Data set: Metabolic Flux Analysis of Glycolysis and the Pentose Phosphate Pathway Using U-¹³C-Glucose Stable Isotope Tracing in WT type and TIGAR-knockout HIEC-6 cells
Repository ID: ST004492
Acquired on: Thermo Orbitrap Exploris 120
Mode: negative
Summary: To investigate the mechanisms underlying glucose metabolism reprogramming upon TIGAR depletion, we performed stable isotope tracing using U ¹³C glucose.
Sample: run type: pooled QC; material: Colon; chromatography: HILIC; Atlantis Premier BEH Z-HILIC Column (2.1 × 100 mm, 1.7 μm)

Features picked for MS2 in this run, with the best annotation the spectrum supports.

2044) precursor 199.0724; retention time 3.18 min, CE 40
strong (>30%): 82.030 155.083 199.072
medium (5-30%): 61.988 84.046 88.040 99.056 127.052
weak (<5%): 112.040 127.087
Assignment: The ion is C8H11N2O4-. Class: Carboxylic acids and derivatives. Confidence 1.00.
Peak assignments: 82.030 C4H4NO-; 84.046 C4H6NO-; 88.040 C3H6NO2-; 99.056 C4H7N2O-; 112.040 C5H6NO2-; 127.052 C5H7N2O2-; 127.087 C6H11N2O-; 155.083 C7H11N2O2-; 199.072 C8H11N2O4- (precursor)

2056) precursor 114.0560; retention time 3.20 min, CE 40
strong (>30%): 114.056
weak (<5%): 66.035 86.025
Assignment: C5H9NO2, seen as [M-H]-; assigned to Proline, O=C(O)C1CCCN1. Confidence 0.96.
Candidates for C5H9NO2 [M-H]-, with the chance of each: Proline, O=C(O)C1CCCN1, p=0.96; something else, p=0.04
Peak assignments: 66.035 C4H4N-; 86.025 C3H4NO2-; 114.056 C5H8NO2- (precursor)

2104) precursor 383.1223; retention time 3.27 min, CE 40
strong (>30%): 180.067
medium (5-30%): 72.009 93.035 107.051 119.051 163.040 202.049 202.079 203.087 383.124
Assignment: Tentative: Tyrosine (C9H11NO3, [2M+Na-2H]-), NC(Cc1ccc(O)cc1)C(=O)O, or a close isomer. Class: Carboxylic acids and derivatives.
Peak assignments: 72.009 C2H2NO2-; 93.035 C6H5O-; 119.051 C8H7O-; 163.040 C9H7O3-; 180.067 C9H10NO3-; 202.049 C9H9NNaO3-; 383.124 C18H20N2NaO6- (precursor)

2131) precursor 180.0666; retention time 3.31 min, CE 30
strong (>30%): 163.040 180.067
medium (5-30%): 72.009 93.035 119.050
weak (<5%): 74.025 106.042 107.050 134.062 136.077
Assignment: [M-H]-, C9H11NO3, NC(Cc1ccc(O)cc1)C(=O)O, Tyrosine [level 2] May be an in-source fragment of 2104.
Peak assignments: 72.009 C2H2NO2-; 74.025 C2H4NO2- glycinate; 93.035 C6H5O- from *c1ccc(O)cc1; 107.050 C7H7O- from *Cc1ccc(O)cc1; 119.050 C8H7O-; 134.062 C8H8NO-; 136.077 C8H10NO-; 163.040 C9H7O3-; 180.067 C9H10NO3- (precursor)

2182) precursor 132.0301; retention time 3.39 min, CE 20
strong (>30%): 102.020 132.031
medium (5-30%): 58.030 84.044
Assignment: Ion C4H6NO4-, likely [M-H]- of C4H7NO4; structure open. Confidence 0.91.
Candidates for C4H7NO4 [M-H]-, with the chance of each: 4-hydroxy-2-hydroxyiminobutanoic acid, O=C(O)C(CCO)=NO, p=0.25; (1-hydroxy-3-oxopropan-2-yl)carbamic acid, O=CC(CO)NC(=O)O, p=0.06; 3-amino-2-(hydroxymethyl)-3-oxopropanoic acid, NC(=O)C(CO)C(=O)O, p=0.04; something else, p=0.65
Peak assignments: 58.030 C2H4NO-; 102.020 C3H4NO3-; 132.031 C4H6NO4- (precursor)

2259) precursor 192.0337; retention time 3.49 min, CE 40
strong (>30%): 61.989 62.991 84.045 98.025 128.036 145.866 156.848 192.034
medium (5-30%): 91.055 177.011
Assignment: The ion is C6H10NO4S-. Class: Carboxylic acids and derivatives. Confidence 1.00.
Peak assignments: 62.991 CH3OS-; 84.045 C4H6NO-; 98.025 C4H4NO2-; 128.036 C5H6NO3-; 192.034 C6H10NO4S- (precursor)

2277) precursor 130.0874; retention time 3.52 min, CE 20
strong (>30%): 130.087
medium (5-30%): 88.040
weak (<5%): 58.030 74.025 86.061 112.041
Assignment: The ion is C6H12NO2-. Class: Carboxylic acids and derivatives. Confidence 1.00.
Peak assignments: 58.030 C2H4NO-; 74.025 C2H4NO2-; 86.061 C4H8NO-; 88.040 C3H6NO2-; 130.087 C6H12NO2- (precursor)

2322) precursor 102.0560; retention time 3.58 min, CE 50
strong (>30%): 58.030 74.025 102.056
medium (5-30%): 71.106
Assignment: Ion C4H8NO2-, likely [M-H]- of C4H9NO2; structure open. Confidence 0.96.
Candidates for C4H9NO2 [M-H]-, with the chance of each: N-Ethylglycine, CCNCC(=O)O, p=0.15; N-(2-Hydroxyethyl)acetamide, CC(=O)NCCO, p=0.05; something else, p=0.80
Peak assignments: 58.030 C2H4NO-; 74.025 C2H4NO2-; 102.056 C4H8NO2- (precursor)

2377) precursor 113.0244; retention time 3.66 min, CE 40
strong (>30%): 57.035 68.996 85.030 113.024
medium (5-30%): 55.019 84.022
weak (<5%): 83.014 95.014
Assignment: Ion C5H5O3-, likely [M-H]- of C5H6O3; structure open. Confidence 0.97.
Candidates for C5H6O3 [M-H]-, with the chance of each: CC1=C(O)C(=O)CO1, p=0.37; 2-hydroxypent-2-enedial, O=CCC=C(O)C=O, p=0.12; 2-hydroxy-5-methylfuran-3-one, CC1=CC(=O)C(O)O1, p=0.04; something else, p=0.47
Peak assignments: 55.019 C3H3O-; 57.035 C3H5O-; 85.030 C4H5O2-; 113.024 C5H5O3- (precursor)

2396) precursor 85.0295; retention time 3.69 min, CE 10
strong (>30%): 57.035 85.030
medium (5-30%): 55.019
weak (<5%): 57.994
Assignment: Ion C4H5O2-, likely [M-H]- of C4H6O2; structure open. Confidence 0.99.
Candidates for C4H6O2 [M-H]-, with the chance of each: Methacrylic acid, C=C(C)C(=O)O, p=0.33; Crotonic acid, CC=CC(=O)O, p=0.14; something else, p=0.53
Peak assignments: 55.019 C3H3O-; 57.035 C3H5O-; 85.030 C4H5O2- (precursor)

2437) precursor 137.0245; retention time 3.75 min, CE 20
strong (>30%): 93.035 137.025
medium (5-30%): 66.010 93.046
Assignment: Ion C7H5O3-, likely [M-H]- of C7H6O3; structure open. Confidence 0.99.
Candidates for C7H6O3 [M-H]-, with the chance of each: 3-hydroxybenzoic acid, O=C(O)c1cccc(O)c1, p=0.16; Salicylic acid, O=C(O)c1ccccc1O, p=0.15; 4-Hydroxybenzoic acid, O=C(O)c1ccc(O)cc1, p=0.13; something else, p=0.56
Peak assignments: 93.035 C6H5O-; 137.025 C7H5O3- (precursor)

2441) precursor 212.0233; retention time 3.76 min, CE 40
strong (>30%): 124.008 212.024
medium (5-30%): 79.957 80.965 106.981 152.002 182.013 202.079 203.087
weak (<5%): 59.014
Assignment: The ion is C5H10NO6S-. Class: Organic sulfonic acids and derivatives. Confidence 1.00.
Peak assignments: 59.014 C2H3O2-; 80.965 HO3S-; 106.981 C2H3O3S-; 124.008 C2H6NO3S-; 152.002 C3H6NO4S-; 182.013 C4H8NO5S-; 212.024 C5H10NO6S- (precursor)

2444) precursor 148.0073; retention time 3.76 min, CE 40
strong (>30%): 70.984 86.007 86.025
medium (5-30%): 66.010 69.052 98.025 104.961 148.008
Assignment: Ion C4H6NO3S-, likely [M-H]- of C4H7NO3S; structure open. Class: Carboxylic acids and derivatives. Confidence 0.85.
Candidates for C4H7NO3S [M-H]-, with the chance of each: 1-oxo-1,3-thiazolidine-4-carboxylic acid, O=C(O)C1CS(=O)CN1, p=0.48; 1-oxo-1,2-thiazolidine-3-carboxylic acid, O=C(O)C1CCS(=O)N1, p=0.07; something else, p=0.45
Peak assignments: 86.007 C3H4NS-; 86.025 C3H4NO2-; 98.025 C4H4NO2-; 148.008 C4H6NO3S- (precursor)

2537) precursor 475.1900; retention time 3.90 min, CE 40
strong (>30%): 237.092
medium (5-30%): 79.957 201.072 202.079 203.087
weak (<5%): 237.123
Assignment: The ion is C16H35N4O8S2-. Class: Diazinanes. This ion alone may not settle the call. Confidence 0.96.

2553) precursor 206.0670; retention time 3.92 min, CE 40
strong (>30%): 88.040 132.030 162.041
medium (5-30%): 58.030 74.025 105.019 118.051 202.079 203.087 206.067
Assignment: The ion is C7H12NO6-. Class: Carboxylic acids and derivatives. Confidence 1.00.
Peak assignments: 58.030 C2H4NO-; 74.025 C2H4NO2-; 88.040 C3H6NO2-; 105.019 C3H5O4-; 118.051 C4H8NO3-; 132.030 C4H6NO4-; 162.041 C5H8NO5-; 206.067 C7H12NO6- (precursor)

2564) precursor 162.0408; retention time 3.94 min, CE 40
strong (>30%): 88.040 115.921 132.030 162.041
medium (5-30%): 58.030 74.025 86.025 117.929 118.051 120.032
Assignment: Ion C5H8NO5-, likely [M-H]- of C5H9NO5; structure open. Confidence 0.95.
Candidates for C5H9NO5 [M-H]-, with the chance of each: 2-(2,3-dihydroxypropanoylamino)acetic acid, O=C(O)CNC(=O)C(O)CO (in silico), p=0.20; something else, p=0.80
Peak assignments: 58.030 C2H4NO-; 74.025 C2H4NO2-; 86.025 C3H4NO2-; 88.040 C3H6NO2-; 118.051 C4H8NO3-; 132.030 C4H6NO4-; 162.041 C5H8NO5- (precursor)

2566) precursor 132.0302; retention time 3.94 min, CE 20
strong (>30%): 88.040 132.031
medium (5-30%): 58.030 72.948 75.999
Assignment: The ion is C4H6NO4-. Confidence 1.00.
Peak assignments: 58.030 C2H4NO-; 88.040 C3H6NO2-; 132.031 C4H6NO4- (precursor)

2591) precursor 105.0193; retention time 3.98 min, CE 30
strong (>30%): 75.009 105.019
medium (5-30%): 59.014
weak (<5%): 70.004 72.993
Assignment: The ion is C3H5O4-. Class: Organooxygen compounds. Confidence 0.99.
Peak assignments: 59.014 C2H3O2-; 72.993 C2HO3-; 75.009 C2H3O3-; 105.019 C3H5O4- (precursor)

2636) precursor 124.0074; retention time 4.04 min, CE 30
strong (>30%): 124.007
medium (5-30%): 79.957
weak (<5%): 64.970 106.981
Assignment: C2H7NO3S, seen as [M-H]-; assigned to Taurine, NCCS(=O)(=O)O. Confidence 0.97.
Candidates for C2H7NO3S [M-H]-, with the chance of each: Taurine, NCCS(=O)(=O)O, p=0.97; something else, p=0.03

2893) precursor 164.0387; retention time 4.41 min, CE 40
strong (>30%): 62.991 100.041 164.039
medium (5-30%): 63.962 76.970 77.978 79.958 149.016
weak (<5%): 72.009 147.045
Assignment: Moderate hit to Methionine sulfoxide, NC(CC[S+](C)[O-])C(=O)O; C5H11NO3S as [M-H]-. The formula is firmer than the structure.
Peak assignments: 62.991 CH3OS-; 72.009 C2H2NO2-; 76.970 CHO2S-; 100.041 C4H6NO2-; 164.039 C5H10NO3S- (precursor)

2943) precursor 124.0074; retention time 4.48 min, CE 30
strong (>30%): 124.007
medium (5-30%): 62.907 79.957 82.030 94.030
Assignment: Ion C2H6NO3S-, likely [M-H]- of C2H7NO3S; structure open. Confidence 0.92.
Candidates for C2H7NO3S [M-H]-, with the chance of each: Taurine, NCCS(=O)(=O)O, p=0.48; N-hydroxyethanesulfonimidic acid, CCS(=O)(O)=NO, p=0.04; dimethylsulfamic acid, CN(C)S(=O)(=O)O, p=0.04; something else, p=0.44

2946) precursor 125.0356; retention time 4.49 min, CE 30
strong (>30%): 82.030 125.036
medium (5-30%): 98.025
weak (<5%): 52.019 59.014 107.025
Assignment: Ion C5H5N2O2-, likely [M-H]- of C5H6N2O2; structure open. Confidence 0.99.
Candidates for C5H6N2O2 [M-H]-, with the chance of each: Thymine, Cc1cnc(O)nc1O, p=0.14; 4-ethenyl-5-hydroxy-1,3-dihydroimidazol-2-one, C=Cc1[nH]c(=O)[nH]c1O, p=0.06; 3-isocyanato-2-methylprop-2-enamide, CC(=CN=C=O)C(N)=O, p=0.04; something else, p=0.76
Peak assignments: 52.019 C3H2N-; 59.014 C2H3O2-; 82.030 C4H4NO-; 98.025 C4H4NO2-; 107.025 C5H3N2O-; 125.036 C5H5N2O2- (precursor)

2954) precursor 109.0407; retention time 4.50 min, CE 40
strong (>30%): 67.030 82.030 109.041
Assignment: Ion C5H5N2O-, likely [M-H]- of C5H6N2O; structure open. Confidence 0.98.
Candidates for C5H6N2O [M-H]-, with the chance of each: N-[(Z)-2-cyanoethenyl]acetamide, CC(=O)NC=CC#N, p=0.50; N-(1-cyanoethenyl)acetamide, C=C(C#N)NC(C)=O, p=0.12; 1-Acetylimidazole, CC(=O)n1ccnc1, p=0.04; something else, p=0.34
Peak assignments: 67.030 C3H3N2-; 82.030 C4H4NO-; 109.041 C5H5N2O- (precursor)

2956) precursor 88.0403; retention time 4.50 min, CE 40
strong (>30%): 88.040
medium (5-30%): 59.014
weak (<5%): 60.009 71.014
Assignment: The ion is C3H6NO2-. Possibly formed in the source. Confidence 1.00.
Peak assignments: 59.014 C2H3O2-; 60.009 CH2NO2-; 71.014 C3H3O2-; 88.040 C3H6NO2- (precursor)

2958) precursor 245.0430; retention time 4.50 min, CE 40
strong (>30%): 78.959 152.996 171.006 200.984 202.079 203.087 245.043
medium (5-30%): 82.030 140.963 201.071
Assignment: The ion is C6H14O8P-. Confidence 0.99.
Peak assignments: 78.959 O3P-; 152.996 C3H6O5P-; 171.006 C3H8O6P-; 245.043 C6H14O8P- (precursor)

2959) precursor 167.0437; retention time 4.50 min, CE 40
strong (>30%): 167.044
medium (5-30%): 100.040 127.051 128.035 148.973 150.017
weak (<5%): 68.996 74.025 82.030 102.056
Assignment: Ion C5H8N2NaO3-, likely [M+Na-2H]- of C5H10N2O3; structure open. Class: Carboxylic acids and derivatives. This ion alone may not settle the call. Confidence 0.90.
Peak assignments: 68.996 CH2NaO2-; 74.025 C2H4NO2-; 82.030 C4H4NO-; 100.040 C4H6NO2-; 102.056 C4H8NO2-; 127.051 C5H7N2O2-; 128.035 C5H6NO3-; 150.017 C5H5NNaO3-; 167.044 C5H8N2NaO3- (precursor)

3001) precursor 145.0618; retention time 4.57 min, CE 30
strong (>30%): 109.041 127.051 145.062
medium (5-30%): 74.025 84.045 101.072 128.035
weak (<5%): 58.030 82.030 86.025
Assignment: Level 2: Glutamine | C5H10N2O3 | [M-H]- | NC(=O)CCC(N)C(=O)O Alternative with the same formula: Ala-gly (CC(N)C(=O)NCC(=O)O).
Peak assignments: 74.025 C2H4NO2-; 84.045 C4H6NO-; 101.072 C4H9N2O-; 109.041 C5H5N2O-; 127.051 C5H7N2O2-; 128.035 C5H6NO3-; 145.062 C5H9N2O3- (precursor)

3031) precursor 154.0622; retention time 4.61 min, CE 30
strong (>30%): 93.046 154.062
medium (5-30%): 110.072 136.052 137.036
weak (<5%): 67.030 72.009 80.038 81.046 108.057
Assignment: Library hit: histidine; C6H9N3O2; [M-H]-; NC(Cc1cnc[nH]1)C(=O)O. (Organic acids and derivatives > Carboxylic acids and derivatives).
Peak assignments: 67.030 C3H3N2-; 72.009 C2H2NO2-; 80.038 C4H4N2-•; 81.046 C4H5N2- from *Cc1cnc[nH]1; 93.046 C5H5N2-; 108.057 C5H6N3-; 110.072 C5H8N3-; 136.052 C6H6N3O-; 137.036 C6H5N2O2-; 154.062 C6H8N3O2- (precursor)

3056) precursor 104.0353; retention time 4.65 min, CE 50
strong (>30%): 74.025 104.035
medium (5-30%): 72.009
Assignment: C3H7NO3, seen as [M-H]-; assigned to SERINE, NC(CO)C(=O)O. Class: Carboxylic acids and derivatives. Confidence 0.91.
Candidates for C3H7NO3 [M-H]-, with the chance of each: SERINE, NC(CO)C(=O)O, p=0.91; something else, p=0.09
Peak assignments: 72.009 C2H2NO2-; 74.025 C2H4NO2- glycinate; 104.035 C3H6NO3- (precursor)

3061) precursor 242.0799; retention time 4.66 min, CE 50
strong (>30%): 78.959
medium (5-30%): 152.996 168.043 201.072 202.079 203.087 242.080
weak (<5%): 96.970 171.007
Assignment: The ion is C7H17NO6P-. Confidence 1.00.
Peak assignments: 78.959 O3P-; 152.996 C3H6O5P-; 168.043 C4H11NO4P-; 242.080 C7H17NO6P- (precursor)

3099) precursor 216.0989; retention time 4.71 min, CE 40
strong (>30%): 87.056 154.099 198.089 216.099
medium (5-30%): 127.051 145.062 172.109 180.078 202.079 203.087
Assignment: Putatively Alanyl-l-glutamine (C8H15N3O4, [M-H]-): CC(N)C(=O)NC(CCC(N)=O)C(=O)O. Class: Organic acids and derivatives > Carboxylic acids and derivatives.
Peak assignments: 87.056 C3H7N2O-; 127.051 C5H7N2O2-; 145.062 C5H9N2O3-; 154.099 C7H12N3O-; 172.109 C7H14N3O2-; 180.078 C8H10N3O2-; 198.089 C8H12N3O3-; 216.099 C8H14N3O4- (precursor)

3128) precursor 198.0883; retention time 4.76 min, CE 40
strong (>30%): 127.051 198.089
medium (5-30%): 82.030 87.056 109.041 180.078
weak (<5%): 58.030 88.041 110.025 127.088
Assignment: The ion is C8H12N3O3-. Confidence 1.00.
Peak assignments: 82.030 C4H4NO-; 87.056 C3H7N2O-; 109.041 C5H5N2O-; 127.051 C5H7N2O2-; 127.088 C6H11N2O-; 180.078 C8H10N3O2-; 198.089 C8H12N3O3- (precursor)

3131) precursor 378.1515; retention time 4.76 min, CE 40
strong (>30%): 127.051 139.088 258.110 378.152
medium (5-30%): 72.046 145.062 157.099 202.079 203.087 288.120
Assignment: Best ion formula, uncertain: C14H24N3O9-. Confidence 0.51.
Peak assignments: 72.046 C3H6NO-; 127.051 C5H7N2O2-; 139.088 C7H11N2O-; 145.062 C5H9N2O3-; 157.099 C7H13N2O2-; 258.110 C10H16N3O5-; 288.120 C11H18N3O6-; 378.152 C14H24N3O9- (precursor)

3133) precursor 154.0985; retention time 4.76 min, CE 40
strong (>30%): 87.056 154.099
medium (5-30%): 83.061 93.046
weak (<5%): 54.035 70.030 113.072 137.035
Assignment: The ion is C7H12N3O-. Class: Carboxylic acids and derivatives. Confidence 1.00.
Peak assignments: 83.061 C4H7N2-; 87.056 C3H7N2O-; 93.046 C5H5N2-; 113.072 C5H9N2O-; 154.099 C7H12N3O- (precursor)

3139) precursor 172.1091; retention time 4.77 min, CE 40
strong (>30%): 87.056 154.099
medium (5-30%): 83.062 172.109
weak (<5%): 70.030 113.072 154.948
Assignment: Ion C7H14N3O2-, likely [M-H]- of C7H15N3O2; structure open. Class: Carboxylic acids and derivatives. Confidence 0.99.
Candidates for C7H15N3O2 [M-H]-, with the chance of each: 4-[[(2R)-2-aminopropanoyl]amino]butanamide, CC(N)C(=O)NCCCC(N)=O (in silico), p=0.17; something else, p=0.83
Peak assignments: 83.062 C4H7N2-; 87.056 C3H7N2O-; 154.099 C7H12N3O-; 172.109 C7H14N3O2- (precursor)

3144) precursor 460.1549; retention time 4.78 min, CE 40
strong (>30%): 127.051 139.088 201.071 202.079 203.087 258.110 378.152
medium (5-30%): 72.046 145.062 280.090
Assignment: Formula only (level 4): C22H27N3O6S, [M-H]-.
Peak assignments: 72.046 C3H6NO-; 127.051 C5H7N2O2-; 139.088 C7H11N2O-; 145.062 C5H9N2O3-; 258.110 C10H16N3O5-; 280.090 C21H12O-•; 378.152 C20H26O5S-•

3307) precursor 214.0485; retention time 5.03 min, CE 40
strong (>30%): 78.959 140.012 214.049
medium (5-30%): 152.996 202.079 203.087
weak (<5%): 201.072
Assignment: The ion is C5H13NO6P-. Class: Glycerophospholipids. Confidence 1.00.
Peak assignments: 78.959 O3P-; 140.012 C2H7NO4P-; 152.996 C3H6O5P-; 214.049 C5H13NO6P- (precursor)

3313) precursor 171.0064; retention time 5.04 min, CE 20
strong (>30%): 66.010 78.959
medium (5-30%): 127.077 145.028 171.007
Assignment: Ion C3H8O6P-, likely [M-H]- of C3H9O6P; structure open. Confidence 0.99.
Candidates for C3H9O6P [M-H]-, with the chance of each: Glycerol 3-phosphate, O=P(O)(O)OCC(O)CO, p=0.36; something else, p=0.64
Peak assignments: 78.959 O3P-; 171.007 C3H8O6P- (precursor)
